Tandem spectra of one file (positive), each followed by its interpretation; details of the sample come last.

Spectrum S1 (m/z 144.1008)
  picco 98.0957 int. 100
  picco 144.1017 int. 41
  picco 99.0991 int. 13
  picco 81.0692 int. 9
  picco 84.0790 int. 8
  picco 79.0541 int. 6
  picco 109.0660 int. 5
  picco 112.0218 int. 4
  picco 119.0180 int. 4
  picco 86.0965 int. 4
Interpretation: Ion formula C7H14NO2+; adduct and structure open. Likely class: Carboxylic acids and derivatives. Confidence 0.92. Observed at 16 s.
Peak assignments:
  144.1017 C7H14NO2+ precursor
  98.0957 C6H12N+
  86.0965 C5H12N+
  81.0692 C6H9+
  79.0541 C6H7+

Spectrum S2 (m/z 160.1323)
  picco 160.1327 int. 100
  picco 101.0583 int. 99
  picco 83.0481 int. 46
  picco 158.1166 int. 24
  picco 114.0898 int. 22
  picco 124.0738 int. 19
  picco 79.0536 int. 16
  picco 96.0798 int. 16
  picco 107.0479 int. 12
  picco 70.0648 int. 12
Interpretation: Tentative composition C8H18NO2+. Confidence 0.90. Observed at 16 s.
Peak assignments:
  160.1327 C8H18NO2+ precursor
  114.0898 C6H12NO+
  101.0583 C5H9O2+
  96.0798 C6H10N+
  83.0481 C5H7O+
  79.0536 C6H7+
  70.0648 C4H8N+

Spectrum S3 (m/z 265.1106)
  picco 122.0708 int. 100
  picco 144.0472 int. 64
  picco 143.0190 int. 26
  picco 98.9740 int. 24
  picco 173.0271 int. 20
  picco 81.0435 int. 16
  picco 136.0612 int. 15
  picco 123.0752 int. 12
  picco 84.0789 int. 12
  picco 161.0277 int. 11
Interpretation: Ion formula C12H17N4OS+; adduct and structure open. Confidence 0.98. Observed at 15 s.
Peak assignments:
  161.0277 C9H7NS+•
  144.0472 C6H10NOS+
  122.0708 C6H8N3+
  81.0435 C4H5N2+

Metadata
Species named by the depositors: Homo sapiens
Mass spectrometer: maXis
Preparation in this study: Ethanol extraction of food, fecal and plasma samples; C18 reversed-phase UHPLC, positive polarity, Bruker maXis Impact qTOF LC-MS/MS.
Sample metadata: method: C18 RP-UHPLC, positive polarity, Bruker maXis Impact; extract: ethanol
Dataset: CIAO C18-LC-MS/MS Positive Polarity
Keywords: fecal, plasma, food
MassIVE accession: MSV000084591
